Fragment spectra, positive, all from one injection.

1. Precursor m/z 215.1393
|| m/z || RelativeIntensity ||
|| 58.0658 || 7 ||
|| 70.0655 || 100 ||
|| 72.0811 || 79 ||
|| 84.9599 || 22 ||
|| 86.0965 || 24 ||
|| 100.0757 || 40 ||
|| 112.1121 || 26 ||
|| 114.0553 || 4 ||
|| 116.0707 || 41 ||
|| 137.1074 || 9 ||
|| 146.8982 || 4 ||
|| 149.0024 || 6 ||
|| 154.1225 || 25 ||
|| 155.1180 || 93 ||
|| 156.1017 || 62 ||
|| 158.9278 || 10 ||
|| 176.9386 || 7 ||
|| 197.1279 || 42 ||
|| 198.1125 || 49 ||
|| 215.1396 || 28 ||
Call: The ion is C10H19N2O3+. Class: Carboxylic acids and derivatives. May be an in-source fragment. Observed at 33 s.
Peak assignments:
  215.1396: C10H19N2O3+ precursor
  198.1125: C10H16NO3+ (NH3 lost)
  197.1279: C10H17N2O2+ (H2O lost)
  156.1017: C8H14NO2+ (C2H5NO lost)
  155.1180: C8H15N2O+ (C2H4O2 lost)
  154.1225: C9H16NO+ (CH3NO2 lost)
  137.1074: C8H13N2+ (C2H6O3 lost)
  116.0707: C5H10NO2+ (C5H9NO lost)
  112.1121: C7H14N+
  100.0757: C5H10NO+
  86.0965: C5H12N+
  72.0811: C4H10N+
  70.0655: C4H8N+
  58.0658: C3H8N+

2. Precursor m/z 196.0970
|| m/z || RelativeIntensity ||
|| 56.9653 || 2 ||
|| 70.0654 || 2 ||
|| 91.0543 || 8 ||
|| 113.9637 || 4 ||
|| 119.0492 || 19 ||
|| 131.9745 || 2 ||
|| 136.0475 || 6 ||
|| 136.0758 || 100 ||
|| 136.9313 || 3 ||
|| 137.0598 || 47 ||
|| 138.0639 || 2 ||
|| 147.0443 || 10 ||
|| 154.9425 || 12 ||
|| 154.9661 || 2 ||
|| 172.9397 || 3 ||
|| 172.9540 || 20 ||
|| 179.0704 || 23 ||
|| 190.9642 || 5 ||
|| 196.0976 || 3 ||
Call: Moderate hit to Tyrosine methyl ester, COC(=O)C(N)Cc1ccc(O)cc1; C10H13NO3 as [M+H]+. The formula is firmer than the structure. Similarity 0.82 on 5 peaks. Observed at 35 s.
Peak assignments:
  196.0976: C10H14NO3+ precursor
  179.0704: C10H11O3+ (NH3 lost)
  147.0443: C9H7O2+ (CH7NO lost)
  137.0598: C8H9O2+ (C2H5NO lost)
  136.0758: C8H10NO+ (C2H4O2 lost)
  119.0492: C8H7O+ (C2H7NO2 lost)
  91.0543: C7H7+

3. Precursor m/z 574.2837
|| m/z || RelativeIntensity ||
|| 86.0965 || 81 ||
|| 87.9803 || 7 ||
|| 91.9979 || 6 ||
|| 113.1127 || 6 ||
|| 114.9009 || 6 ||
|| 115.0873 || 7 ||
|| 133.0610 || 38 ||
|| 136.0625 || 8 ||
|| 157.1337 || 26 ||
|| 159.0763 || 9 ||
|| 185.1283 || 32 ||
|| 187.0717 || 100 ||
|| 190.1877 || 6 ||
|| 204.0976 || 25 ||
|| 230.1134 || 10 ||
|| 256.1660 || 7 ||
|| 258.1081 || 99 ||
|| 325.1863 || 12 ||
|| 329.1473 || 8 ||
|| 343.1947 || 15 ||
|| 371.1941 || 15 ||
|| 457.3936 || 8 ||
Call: Ion C23H40N7O10+, likely [M+H]+ of C23H39N7O10; structure open. Observed at 38 s.
Peak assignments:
  343.1947: C10H27N6O7+
  258.1081: C10H16N3O5+
  256.1660: C12H22N3O3+
  230.1134: C9H16N3O4+
  204.0976: C7H14N3O4+
  187.0717: C7H11N2O4+
  185.1283: C9H17N2O2+
  159.0763: C6H11N2O3+
  157.1337: C8H17N2O+
  136.0625: C5H6N5+
  133.0610: C4H9N2O3+
  115.0873: C5H11N2O+
  91.9979: CH2NO4+
  86.0965: C5H12N+

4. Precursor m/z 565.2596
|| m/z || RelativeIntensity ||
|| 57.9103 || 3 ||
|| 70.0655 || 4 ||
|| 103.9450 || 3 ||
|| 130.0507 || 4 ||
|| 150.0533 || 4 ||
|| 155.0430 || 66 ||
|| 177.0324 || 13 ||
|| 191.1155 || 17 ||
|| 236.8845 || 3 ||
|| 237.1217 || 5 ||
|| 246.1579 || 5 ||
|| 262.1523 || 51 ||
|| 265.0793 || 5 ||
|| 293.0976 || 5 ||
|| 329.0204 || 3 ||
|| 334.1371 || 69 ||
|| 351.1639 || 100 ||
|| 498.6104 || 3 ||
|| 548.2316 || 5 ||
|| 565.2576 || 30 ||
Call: Ion C23H38N6NaO9+, likely [M+Na]+ of C23H38N6O9; structure open. Another ion of the same compound would help confirm this. Observed at 39 s.
Peak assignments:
  565.2576: C23H38N6NaO9+ precursor
  548.2316: C23H35N5NaO9+ (NH3 lost)
  246.1579: C12H21N3NaO+
  237.1217: C10H18N2NaO3+
  191.1155: C9H16N2NaO+
  155.0430: C4H8N2NaO3+
  70.0655: C4H8N+

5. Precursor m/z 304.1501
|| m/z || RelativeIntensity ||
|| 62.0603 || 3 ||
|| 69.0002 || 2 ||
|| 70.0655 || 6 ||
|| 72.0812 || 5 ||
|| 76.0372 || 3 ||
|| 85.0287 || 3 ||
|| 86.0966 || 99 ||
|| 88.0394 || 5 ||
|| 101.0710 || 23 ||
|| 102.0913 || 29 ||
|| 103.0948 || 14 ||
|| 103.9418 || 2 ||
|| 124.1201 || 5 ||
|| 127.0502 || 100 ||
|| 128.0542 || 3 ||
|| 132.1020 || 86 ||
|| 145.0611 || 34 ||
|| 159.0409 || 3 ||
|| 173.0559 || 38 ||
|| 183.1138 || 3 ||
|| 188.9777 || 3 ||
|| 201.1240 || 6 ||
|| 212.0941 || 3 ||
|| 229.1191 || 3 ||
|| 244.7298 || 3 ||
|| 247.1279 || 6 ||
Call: Ion C12H22N3O6+, likely [M+H]+ of C12H21N3O6; structure open. Observed at 39 s.
Peak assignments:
  201.1240: C9H17N2O3+
  173.0559: C6H9N2O4+
  145.0611: C5H9N2O3+
  132.1020: C6H14NO2+
  127.0502: C5H7N2O2+
  102.0913: C5H12NO+
  101.0710: C4H9N2O+
  88.0394: C3H6NO2+
  86.0966: C5H12N+
  72.0812: C4H10N+
  70.0655: C4H8N+
Possible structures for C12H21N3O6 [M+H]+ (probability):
  Gly-Asp-Leu, CC(C)CC(NC(=O)C(CC(=O)O)NC(=O)CN)C(=O)O (0.11)
  Gly-Asp-Ile, CCC(C)C(NC(=O)C(CC(=O)O)NC(=O)CN)C(=O)O (0.11)
  something else (0.78)

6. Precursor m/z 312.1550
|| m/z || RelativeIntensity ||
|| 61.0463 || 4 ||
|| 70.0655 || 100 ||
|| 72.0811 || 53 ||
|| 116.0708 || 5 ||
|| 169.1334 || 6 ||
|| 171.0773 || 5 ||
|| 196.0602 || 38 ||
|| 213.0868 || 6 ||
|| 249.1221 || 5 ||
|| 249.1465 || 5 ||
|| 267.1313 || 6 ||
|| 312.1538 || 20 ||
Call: The ion is C14H22N3O5+. Another ion of the same compound would help confirm this. Observed at 40 s.
Peak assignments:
  312.1538: C14H22N3O5+ precursor
  213.0868: C9H13N2O4+ (C5H9NO lost)
  196.0602: C9H10NO4+
  171.0773: C7H11N2O3+
  169.1334: C9H17N2O+
  116.0708: C5H10NO2+
  72.0811: C4H10N+
  70.0655: C4H8N+

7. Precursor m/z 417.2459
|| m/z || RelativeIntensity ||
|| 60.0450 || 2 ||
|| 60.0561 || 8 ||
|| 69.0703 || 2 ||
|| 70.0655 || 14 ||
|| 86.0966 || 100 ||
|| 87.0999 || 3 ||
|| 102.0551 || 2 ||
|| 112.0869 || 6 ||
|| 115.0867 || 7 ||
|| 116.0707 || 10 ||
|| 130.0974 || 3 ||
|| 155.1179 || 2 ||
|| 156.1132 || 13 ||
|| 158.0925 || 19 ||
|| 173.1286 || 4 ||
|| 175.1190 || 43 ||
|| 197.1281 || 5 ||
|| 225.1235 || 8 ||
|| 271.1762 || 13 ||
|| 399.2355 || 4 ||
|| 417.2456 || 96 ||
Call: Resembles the [M+H]+ spectrum of isoleucylarginine (CCC(C)C(N)C(=O)NC(CCCN=C(N)N)C(=O)O, m/z 288.2030); the precursor differs by +C5H7NO3. (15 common, 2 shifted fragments) Likely C17H32N6O6, observed as [M+H]+. Probably a glutamyl residue added; the site is not known. The formula is firmer than the structure. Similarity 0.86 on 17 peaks. Observed at 41 s.
Peak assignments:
  417.2456: C17H33N6O6+ precursor
  399.2355: C17H31N6O5+ (H2O lost)
  271.1762: C12H23N4O3+
  175.1190: C6H15N4O2+
  158.0925: C6H12N3O2+
  156.1132: C7H14N3O+
  130.0974: C5H12N3O+
  116.0707: C5H10NO2+
  115.0867: C5H11N2O+
  112.0869: C5H10N3+
  86.0966: C5H12N+
  70.0655: C4H8N+
  69.0703: C5H9+

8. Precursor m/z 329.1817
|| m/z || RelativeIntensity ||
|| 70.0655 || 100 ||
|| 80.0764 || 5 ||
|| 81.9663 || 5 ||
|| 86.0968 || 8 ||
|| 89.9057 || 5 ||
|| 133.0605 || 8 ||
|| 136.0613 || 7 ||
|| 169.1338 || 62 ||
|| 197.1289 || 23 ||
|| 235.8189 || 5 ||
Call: Ion C14H25N4O5+, likely [M+H]+ of C14H24N4O5; structure open. Observed at 42 s.
Peak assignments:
  197.1289: C10H17N2O2+
  169.1338: C9H17N2O+
  136.0613: C4H10NO4+
  133.0605: C4H9N2O3+
  86.0968: C5H12N+
  70.0655: C4H8N+
Possible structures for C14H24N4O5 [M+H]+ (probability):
  Pro-Val-Asn, CC(C)C(NC(=O)C1CCCN1)C(=O)NC(CC(N)=O)C(=O)O (0.48)
  something else (0.52)

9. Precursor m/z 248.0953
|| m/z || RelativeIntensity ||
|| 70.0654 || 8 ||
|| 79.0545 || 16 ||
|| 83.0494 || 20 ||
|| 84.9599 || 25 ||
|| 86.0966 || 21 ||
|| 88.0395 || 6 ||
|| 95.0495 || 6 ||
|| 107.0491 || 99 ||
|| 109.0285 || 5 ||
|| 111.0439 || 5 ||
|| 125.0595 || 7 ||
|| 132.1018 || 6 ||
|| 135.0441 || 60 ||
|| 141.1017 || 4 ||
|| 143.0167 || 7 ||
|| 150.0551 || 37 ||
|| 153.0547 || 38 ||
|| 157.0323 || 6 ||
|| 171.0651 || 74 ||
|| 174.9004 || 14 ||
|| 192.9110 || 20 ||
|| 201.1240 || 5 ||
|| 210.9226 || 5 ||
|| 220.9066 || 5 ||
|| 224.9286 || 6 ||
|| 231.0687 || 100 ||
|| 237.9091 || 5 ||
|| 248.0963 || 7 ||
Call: The ion is C10H18NO4S+. Observed at 42 s.
Peak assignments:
  248.0963: C10H18NO4S+ precursor
  231.0687: C10H15O4S+ (NH3 lost)
  171.0651: C8H11O4+ (C2H7NS lost)
  157.0323: C7H9O2S+ (C3H9NO2 lost)
  153.0547: C8H9O3+ (C2H9NOS lost)
  150.0551: C8H8NO2+ (C2H10O2S lost)
  143.0167: C6H7O2S+
  135.0441: C8H7O2+
  125.0595: C7H9O2+
  111.0439: C6H7O2+
  109.0285: C6H5O2+
  107.0491: C7H7O+
  95.0495: C6H7O+
  83.0494: C5H7O+
  79.0545: C6H7+

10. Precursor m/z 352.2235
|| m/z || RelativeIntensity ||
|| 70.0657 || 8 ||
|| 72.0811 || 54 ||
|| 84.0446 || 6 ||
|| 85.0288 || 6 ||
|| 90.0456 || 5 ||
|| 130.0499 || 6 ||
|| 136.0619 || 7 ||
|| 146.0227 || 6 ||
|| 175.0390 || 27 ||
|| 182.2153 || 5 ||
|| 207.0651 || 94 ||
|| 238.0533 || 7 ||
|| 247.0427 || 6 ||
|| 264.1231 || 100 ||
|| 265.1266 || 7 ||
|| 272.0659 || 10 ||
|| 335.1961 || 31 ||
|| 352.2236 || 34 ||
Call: Ion C18H30N3O4+, likely [M+H]+ of C18H29N3O4; structure open. Observed at 46 s.
Peak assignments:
  352.2236: C18H30N3O4+ precursor
  335.1961: C18H27N2O4+ (NH3 lost)
  264.1231: C14H18NO4+ (C4H12N2 lost)
  207.0651: C11H11O4+
  175.0390: C10H7O3+
  130.0499: C5H8NO3+
  85.0288: C4H5O2+
  84.0446: C4H6NO+
  72.0811: C4H10N+
  70.0657: C4H8N+
Possible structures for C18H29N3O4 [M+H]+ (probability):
  COc1cc(C=CC(=O)NCCCCNCCCN)cc(OC)c1O (0.19)
  COc1cc(C=CC(=O)NCCCNCCCCN)cc(OC)c1O (in silico) (0.14)
  something else (0.67)

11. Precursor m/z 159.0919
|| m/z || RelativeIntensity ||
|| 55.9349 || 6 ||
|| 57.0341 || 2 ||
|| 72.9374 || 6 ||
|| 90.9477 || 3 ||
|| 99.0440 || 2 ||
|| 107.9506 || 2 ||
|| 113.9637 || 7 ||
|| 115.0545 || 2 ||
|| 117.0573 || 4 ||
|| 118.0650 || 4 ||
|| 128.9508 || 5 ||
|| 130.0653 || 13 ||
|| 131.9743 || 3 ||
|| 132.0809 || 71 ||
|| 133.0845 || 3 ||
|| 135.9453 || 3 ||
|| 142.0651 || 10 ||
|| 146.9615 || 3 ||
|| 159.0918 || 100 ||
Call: The ion is C10H11N2+. Observed at 53 s.
Peak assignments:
  159.0918: C10H11N2+ precursor
  142.0651: C10H8N+ (NH3 lost)
  132.0809: C9H10N+ (HCN lost)
  130.0653: C9H8N+ (CH3N lost)
  118.0650: C8H8N+ (C2H3N lost)

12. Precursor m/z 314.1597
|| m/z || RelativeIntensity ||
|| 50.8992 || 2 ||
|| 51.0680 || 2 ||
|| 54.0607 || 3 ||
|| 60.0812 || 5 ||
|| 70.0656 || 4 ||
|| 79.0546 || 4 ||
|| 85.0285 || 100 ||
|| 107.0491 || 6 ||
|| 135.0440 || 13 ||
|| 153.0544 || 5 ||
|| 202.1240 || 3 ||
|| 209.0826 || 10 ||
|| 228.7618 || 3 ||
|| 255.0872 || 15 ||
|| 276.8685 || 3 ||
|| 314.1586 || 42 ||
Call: The ion is C15H24NO6+. Class: Fatty Acyls. Observed at 64 s.
Peak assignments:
  314.1586: C15H24NO6+ precursor
  255.0872: C12H15O6+ (C3H9N lost)
  153.0544: C8H9O3+
  135.0440: C8H7O2+
  107.0491: C7H7O+
  85.0285: C4H5O2+
  60.0812: C3H10N+

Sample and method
Organism: Mus musculus
Acquired on: Q Exactive
Preparation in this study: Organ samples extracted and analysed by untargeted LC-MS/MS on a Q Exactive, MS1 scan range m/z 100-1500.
Run details: sex: female
Title: ABX 3D Mouse Plates 22-28
